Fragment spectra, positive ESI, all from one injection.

spec = Spectrum(spectrum_id="F1", charge_state="1+", selected_ion_mz=782.5628, mzs=[782.566,723.492,599.500,577.518,467.252,441.236,265.252,239.237,184.073,146.982], intensities=[7,20,71,52,6,3,3,2,17,100], ion=["C42H82NNaO8P+ (precursor)","C39H73NaO8P+ (C3H9N lost)","","C37H69O4+","C23H41NaO6P+","","","","","C2H5NaO4P+"])
Call: [M+Na]+ of PC 34:1, C42H82NO8P. Confidence 0.97. Observed at 1226 s.

spec = Spectrum(spectrum_id="F2", charge_state="1+", selected_ion_mz=835.6636, mzs=[835.668,776.592,652.600,630.618,612.608,146.982], intensities=[7,38,100,2,2,10], ion=["C47H93N2NaO6P+ (precursor)","C44H84NNaO6P+ (C3H9N lost)","","","","C2H5NaO4P+"])
Call: [M+Na]+ of SM 42:2;O2, C47H93N2O6P. Confidence 0.95. Observed at 1413 s.

spec = Spectrum(spectrum_id="F3", charge_state="1+", selected_ion_mz=429.3711, mzs=[429.372,411.361,401.341,303.231,289.216,233.153,219.137,205.122,191.106,177.091,175.111,165.091,163.112,149.096], intensities=[53,4,6,5,5,7,11,13,10,9,5,100,19,6], ion=["C29H49O2+ (precursor)","C29H47O+ (H2O lost)","C27H45O2+ (C2H4 lost)","C20H31O2+","C19H29O2+","C15H21O2+","C14H19O2+","C13H17O2+","C12H15O2+","C11H13O2+","C12H15O+","C10H13O2+","C11H15O+","C10H13O+"])
Call: Ion formula C29H49O2+; adduct and structure open. Likely class: Prenol lipids. Confidence 0.95. Observed at 968 s.

spec = Spectrum(spectrum_id="F4", charge_state="1+", selected_ion_mz=776.5563, mzs=[392.292,385.273,294.315,185.077,184.073,133.101,131.085,119.085,117.070,107.085,105.069,95.085,93.069,91.054], intensities=[24,100,15,5,33,5,6,7,4,4,6,5,7,6], ion=["C20H43NO4P+","C25H37O3+","C20H40N+","","C5H15NO4P+","C10H13+","C10H11+","C9H11+","C9H9+","C8H11+","C8H9+","C7H11+","C7H9+","C7H7+"])
Call: Ion formula C45H79NO7P+; adduct and structure open. Likely class: Glycerophospholipids. Confidence 1.00. Observed at 1299 s.

spec = Spectrum(spectrum_id="F5", charge_state="1+", selected_ion_mz=318.1900, mzs=[318.189,169.085,165.091,157.086,141.091,123.080,115.075,113.060,111.080,109.065,101.059,99.044,97.064,95.085], intensities=[24,7,7,54,9,8,35,14,6,6,15,100,40,6], ion=["C15H28NO6+ (precursor)","C9H13O3+","C10H13O2+","C8H13O3+","C8H13O2+","C8H11O+","C6H11O2+","C6H9O2+","C7H11O+","C7H9O+","C5H9O2+","C5H7O2+","C6H9O+","C7H11+"])
Call: Ion formula C15H28NO6+; adduct and structure open. Confidence 0.99. Observed at 957 s.

spec = Spectrum(spectrum_id="F6", charge_state="1+", selected_ion_mz=636.5533, mzs=[601.518,339.288,337.273,309.278,283.263,265.251,263.235,245.223,163.149,135.117,121.102,109.101,97.101,95.085], intensities=[37,100,86,25,25,5,6,3,4,5,4,9,4,8], ion=["C39H69O4+ (H2O + NH3 lost)","C21H39O3+","C21H37O3+","C20H37O2+","C18H35O2+","C18H33O+","","","","C10H15+","C9H13+","C8H13+","C7H13+","C7H11+"])
Call: Lipid: DG 18:1_18:2 (C39H70O5, [M+NH4]+). Observed at 1349 s.

spec = Spectrum(spectrum_id="F7", charge_state="1+", selected_ion_mz=698.4716, mzs=[698.473,655.430,575.464,557.453,535.471,447.248,429.238,385.174,264.268,253.253,209.190,164.008,145.998,120.966], intensities=[6,25,3,98,100,3,4,10,2,2,4,95,5,49], ion=["C36H70NNaO8P+ (precursor)","C34H65NaO8P+ (C2H5N lost)","","C34H62NaO4+","C34H63O4+","","","C17H31NaO6P+","","","","C2H8NNaO4P+","C2H6NNaO3P+",""])
Call: Ion C36H70NNaO8P+, likely [M+Na]+ of C36H70NO8P; structure open. Likely class: Glycerophospholipids. Confidence 0.99. Observed at 1086 s.

spec = Spectrum(spectrum_id="F8", charge_state="1+", selected_ion_mz=778.5723, mzs=[420.323,392.292,387.288,359.257,294.315,184.073,133.101,131.085,121.101,119.085,105.069,95.085,93.069,91.054], intensities=[4,23,100,10,14,20,5,5,5,6,5,5,6,7], ion=["C22H47NO4P+","C20H43NO4P+","C25H39O3+","C23H35O3+","C20H40N+","C5H15NO4P+","C10H13+","C10H11+","C9H13+","C9H11+","C8H9+","C7H11+","C7H9+","C7H7+"])
Call: Ion formula C45H81NO7P+; adduct and structure open. Confidence 1.00. Observed at 1346 s.

spec = Spectrum(spectrum_id="F9", charge_state="1+", selected_ion_mz=778.5717, mzs=[418.307,392.292,387.289,361.273,320.331,294.315,133.101,131.085,121.101,119.085,105.070,95.085,93.069,91.054], intensities=[13,21,100,29,8,15,10,7,8,12,8,11,9,9], ion=["C22H45NO4P+","C20H43NO4P+","C25H39O3+","C23H37O3+","C22H42N+","C20H40N+","C10H13+","C10H11+","C9H13+","C9H11+","C8H9+","C7H11+","C7H9+","C7H7+"])
Call: Ion formula C45H81NO7P+; adduct and structure open. Likely class: Glycerophospholipids. Confidence 1.00. Observed at 1318 s.

spec = Spectrum(spectrum_id="F10", charge_state="1+", selected_ion_mz=780.5874, mzs=[420.323,361.273,322.346,269.226,203.179,133.101,131.085,129.054,121.101,119.085,107.085,95.085,93.069,91.054], intensities=[42,100,23,8,20,10,7,11,8,14,7,9,7,10], ion=["","C23H37O3+","C22H44N+","C20H29+","C15H23+","C10H13+","C10H11+","C6H9O3+","C9H13+","C9H11+","C8H11+","C7H11+","C7H9+","C7H7+"])
Call: Ion formula C45H83NO7P+; adduct and structure open. Likely class: Glycerophospholipids. Confidence 1.00. Observed at 1385 s.

spec = Spectrum(spectrum_id="F11", charge_state="1+", selected_ion_mz=750.5409, mzs=[609.523,390.276,387.289,361.273,354.278,203.179,133.101,131.085,121.101,119.085,105.069,95.085,93.069,91.054], intensities=[100,20,28,52,35,9,14,14,10,15,10,13,12,12], ion=["C41H69O3+","C20H41NO4P+","C25H39O3+","C23H37O3+","C24H36NO+","C15H23+","C10H13+","C10H11+","C9H13+","C9H11+","C8H9+","C7H11+","C7H9+","C7H7+"])
Call: Ion C43H77NO7P+, likely [M+H]+ of C43H76NO7P; structure open. Likely class: Glycerophospholipids. Confidence 0.99. Observed at 1205 s.

spec = Spectrum(spectrum_id="F12", charge_state="1+", selected_ion_mz=754.5719, mzs=[392.292,364.291,363.289,337.273,294.315,135.117,121.101,109.101,107.085,95.085,93.069], intensities=[19,3,100,6,12,2,3,4,3,7,3], ion=["C20H43NO4P+","","C23H39O3+","C21H37O3+","C20H40N+","","","C8H13+","","C7H11+",""])
Call: Ion formula C43H81NO7P+; adduct and structure open. Likely class: Glycerophospholipids. Confidence 1.00. Observed at 1345 s.

spec = Spectrum(spectrum_id="F13", charge_state="1+", selected_ion_mz=632.6300, mzs=[632.635,614.621,613.610,283.282,282.279,266.273,265.271,264.268,253.272,252.268], intensities=[4,9,4,9,22,6,44,100,5,13], ion=["C42H82NO2+ (precursor)","C42H80NO+ (H2O lost)","","","C18H36NO+","","","C18H34N+","","C17H34N+"])
Call: Fragments are those of a ceramide. Mass fits Cer 18:1;O2/24:0, C42H83NO3, as [M+H-H2O]+. Double-bond positions are not determined. Observed at 1470 s.

spec = Spectrum(spectrum_id="F14", charge_state="1+", selected_ion_mz=605.5479, mzs=[605.549,267.268,265.254,264.268,247.242,149.132,137.132,135.117,123.117,121.101,111.116,109.101,97.101,95.085], intensities=[100,7,16,23,7,7,6,13,12,14,9,22,17,30], ion=["C39H73O4+ (precursor)","C18H35O+","","","C18H31+","C11H17+","C10H17+","C10H15+","C9H15+","C9H13+","C8H15+","C8H13+","C7H13+","C7H11+"])
Call: Ion C39H73O4+, likely [M+H-H2O]+ of C39H74O5; structure open. Likely class: Glycerolipids. Confidence 0.93. Observed at 1460 s.

spec = Spectrum(spectrum_id="F15", charge_state="1+", selected_ion_mz=638.5695, mzs=[603.531,388.387,339.289,311.293,297.280,283.263,280.257,265.253,247.241,135.116,121.101,109.101,97.101,95.085], intensities=[19,4,100,27,4,28,4,7,6,7,7,6,5,8], ion=["C39H71O4+ (H2O + NH3 lost)","","C21H39O3+","C20H39O2+","","C18H35O2+","","","C18H31+","C10H15+","C9H13+","C8H13+","C7H13+","C7H11+"])
Call: Level 3: DG 18:1_18:1 | C39H72O5 | [M+NH4]+. Observed at 1404 s.

spec = Spectrum(spectrum_id="F16", charge_state="1+", selected_ion_mz=577.5176, mzs=[577.518,265.252,247.241,239.237,151.148,149.132,137.132,135.117,123.117,121.101,111.116,109.101,97.101,95.085], intensities=[100,19,7,12,4,7,5,12,13,12,8,25,14,33], ion=["C37H69O4+ (precursor)","C18H33O+","C18H31+","C16H31O+","C11H19+","C11H17+","C10H17+","C10H15+","C9H15+","C9H13+","C8H15+","C8H13+","C7H13+","C7H11+"])
Call: Ion formula C37H69O4+; adduct and structure open. Likely class: Glycerolipids. Confidence 1.00. Observed at 996 s.

spec = Spectrum(spectrum_id="F17", charge_state="1+", selected_ion_mz=648.6271, mzs=[648.628,630.605,523.081,342.376,298.272,282.279,280.263,264.268,262.251,252.268,237.177,195.176,138.167,100.986], intensities=[75,10,6,5,14,37,15,100,11,10,6,5,5,5], ion=["C42H82NO3+ (precursor)","","","","C18H36NO2+","C18H36NO+","C18H34NO+","C18H34N+","","C17H34N+","","","",""])
Call: Lipid: Cer 18:1;O2/24:1 (C42H81NO3, [M+H]+). Observed at 1470 s.

spec = Spectrum(spectrum_id="F18", charge_state="1+", selected_ion_mz=630.6162, mzs=[612.609,283.282,282.279,265.272,264.268,252.269], intensities=[2,2,22,11,100,14], ion=["","","C18H36NO+","","C18H34N+","C17H34N+"])
Call: Lipid: Cer 18:1;O2/24:1 (C42H81NO3, [M+H-H2O]+). Observed at 1467 s.

spec = Spectrum(spectrum_id="F19", charge_state="1+", selected_ion_mz=603.5333, mzs=[603.533,267.268,263.236,161.132,137.132,135.117,133.101,123.116,121.101,111.116,109.101,97.101,95.085,93.069], intensities=[100,8,14,6,10,6,7,19,7,6,27,11,38,7], ion=["C39H71O4+ (precursor)","C18H35O+","C18H31O+","C12H17+","C10H17+","C10H15+","C10H13+","C9H15+","C9H13+","C8H15+","C8H13+","C7H13+","C7H11+","C7H9+"])
Call: Ion C39H71O4+, likely [M+H-H2O]+ of C39H72O5; structure open. Likely class: Glycerolipids. Confidence 0.92. Observed at 1040 s.

spec = Spectrum(spectrum_id="F20", charge_state="1+", selected_ion_mz=804.5482, mzs=[804.551,746.482,745.477,622.488,621.485,600.507,599.504,489.237,313.274,184.073,146.982], intensities=[4,5,17,26,100,4,16,5,8,3,49], ion=["C44H80NNaO8P+ (precursor)","","C41H71NaO8P+ (C3H9N lost)","","","","C39H67O4+","C25H39NaO6P+","C19H37O3+","","C2H5NaO4P+"])
Call: Ion C44H80NNaO8P+, likely [M+Na]+ of C44H80NO8P; structure open. Likely class: Glycerophospholipids. Confidence 0.94. Observed at 1122 s.

spec = Spectrum(spectrum_id="F21", charge_state="1+", selected_ion_mz=837.6797, mzs=[837.680,779.612,778.607,655.619,654.616,632.634,614.623,146.982], intensities=[4,10,45,19,100,2,2,12], ion=["C47H95N2NaO6P+ (precursor)","","C44H86NNaO6P+ (C3H9N lost)","","","","","C2H5NaO4P+"])
Call: Ion C47H95N2NaO6P+, likely [M+Na]+ of C47H95N2O6P; structure open. Likely class: Sphingolipids. Confidence 0.99. Observed at 1446 s.

spec = Spectrum(spectrum_id="F22", charge_state="1+", selected_ion_mz=776.5558, mzs=[392.292,385.273,294.315,185.077,184.073,145.101,133.101,131.085,119.085,107.085,105.069,95.085,93.069,91.054], intensities=[27,100,19,6,29,6,6,8,8,6,7,7,8,10], ion=["C20H43NO4P+","C25H37O3+","C20H40N+","","C5H15NO4P+","C11H13+","C10H13+","C10H11+","C9H11+","C8H11+","C8H9+","C7H11+","C7H9+","C7H7+"])
Call: Ion formula C45H79NO7P+; adduct and structure open. Likely class: Glycerophospholipids. Confidence 1.00. Observed at 1291 s.

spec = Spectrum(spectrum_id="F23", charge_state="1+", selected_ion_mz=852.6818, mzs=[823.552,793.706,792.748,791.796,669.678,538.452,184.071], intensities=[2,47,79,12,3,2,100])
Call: Lipid: PC O-42:4 (C50H94NO7P, [M+H]+). Only the total of carbons and double bonds is known. Observed at 1423 s.

spec = Spectrum(spectrum_id="F24", charge_state="1+", selected_ion_mz=429.3714, mzs=[429.372,401.341,303.232,289.216,247.169,233.153,219.138,205.122,191.106,177.091,175.111,165.091,163.112,149.096], intensities=[57,6,5,5,4,7,11,14,11,9,5,100,18,6], ion=["C29H49O2+ (precursor)","C27H45O2+ (C2H4 lost)","C20H31O2+","C19H29O2+","C16H23O2+","C15H21O2+","C14H19O2+","C13H17O2+","C12H15O2+","C11H13O2+","C12H15O+","C10H13O2+","C11H15O+","C10H13O+"])
Call: Ion formula C29H49O2+; adduct and structure open. Likely class: Prenol lipids. Confidence 0.98. Observed at 958 s.

spec = Spectrum(spectrum_id="F25", charge_state="1+", selected_ion_mz=604.6007, mzs=[604.602,586.592,340.357,282.279,265.272,264.268,254.248,252.268,250.253,236.237], intensities=[2,2,2,21,4,100,3,13,7,16], ion=["C40H78NO2+ (precursor)","","","C18H36NO+","","C18H34N+","","C17H34N+","C17H32N+","C16H30N+"])
Call: [M+H-H2O]+ of Cer 18:1;O2/22:0, C40H79NO3 (rule-based lipid annotation). Double-bond positions are not determined. Observed at 1471 s.

spec = Spectrum(spectrum_id="F26", charge_state="1+", selected_ion_mz=603.5333, mzs=[603.533,263.236,149.132,137.132,135.117,133.101,123.117,121.101,111.116,109.101,107.085,97.101,95.085,93.069], intensities=[100,16,8,12,11,9,27,13,9,37,9,18,57,10], ion=["C39H71O4+ (precursor)","C18H31O+","C11H17+","C10H17+","C10H15+","C10H13+","C9H15+","C9H13+","C8H15+","C8H13+","C8H11+","C7H13+","C7H11+","C7H9+"])
Call: Ion C39H71O4+, likely [M+H-H2O]+ of C39H72O5; structure open. Likely class: Glycerolipids. Confidence 0.92. Observed at 1032 s.

spec = Spectrum(spectrum_id="F27", charge_state="1+", selected_ion_mz=750.5421, mzs=[390.276,387.288,361.273,292.299,203.180,184.073,133.101,131.085,129.055,119.085,105.069,95.085,93.070,91.054], intensities=[42,29,100,24,20,9,12,10,14,16,9,8,10,11], ion=["C20H41NO4P+","C25H39O3+","C23H37O3+","C20H38N+","C15H23+","C5H15NO4P+","C10H13+","C10H11+","C6H9O3+","C9H11+","C8H9+","C7H11+","C7H9+","C7H7+"])
Call: Ion formula C43H77NO7P+; adduct and structure open. Confidence 1.00. Observed at 1230 s.

spec = Spectrum(spectrum_id="F28", charge_state="1+", selected_ion_mz=834.6351, mzs=[474.370,376.393,361.273,269.226,203.179,184.073,133.101,129.054,121.101,119.085,105.070,95.085,93.069,91.054], intensities=[47,28,100,10,19,9,11,11,8,12,9,9,8,10], ion=["C26H53NO4P+","C26H50N+","C23H37O3+","C20H29+","C15H23+","C5H15NO4P+","C10H13+","C6H9O3+","C9H13+","C9H11+","C8H9+","C7H11+","C7H9+","C7H7+"])
Call: Ion formula C49H89NO7P+; adduct and structure open. Likely class: Glycerophospholipids. Confidence 0.93. Observed at 1441 s.

spec = Spectrum(spectrum_id="F29", charge_state="1+", selected_ion_mz=774.5400, mzs=[390.276,385.273,292.299,186.077,185.077,184.073,131.085,125.000,93.069,91.054], intensities=[6,24,5,5,20,100,2,3,2,3], ion=["C20H41NO4P+","C25H37O3+","C20H38N+","","","C5H15NO4P+","","","",""])
Call: Ion formula C45H77NO7P+; adduct and structure open. Likely class: Glycerophospholipids. Confidence 0.99. Observed at 1195 s.

spec = Spectrum(spectrum_id="F30", charge_state="1+", selected_ion_mz=823.6635, mzs=[823.666,764.592,640.599,618.618,600.607,146.982], intensities=[4,44,100,3,3,11], ion=["C46H93N2NaO6P+ (precursor)","C43H84NNaO6P+ (C3H9N lost)","","","","C2H5NaO4P+"])
Call: Ion C46H93N2NaO6P+, likely [M+Na]+ of C46H93N2O6P; structure open. Likely class: Sphingolipids. Confidence 0.92. Observed at 1435 s.

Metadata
Organism or sample type: Homo sapiens
Mass spectrometer: LTQ Velos ETD
Study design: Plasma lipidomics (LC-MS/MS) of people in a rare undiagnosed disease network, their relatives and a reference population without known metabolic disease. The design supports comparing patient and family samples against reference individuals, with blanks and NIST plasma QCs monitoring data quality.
Material: blood plasma
Method: LC-MS/MS lipidomics positive mode
Clinical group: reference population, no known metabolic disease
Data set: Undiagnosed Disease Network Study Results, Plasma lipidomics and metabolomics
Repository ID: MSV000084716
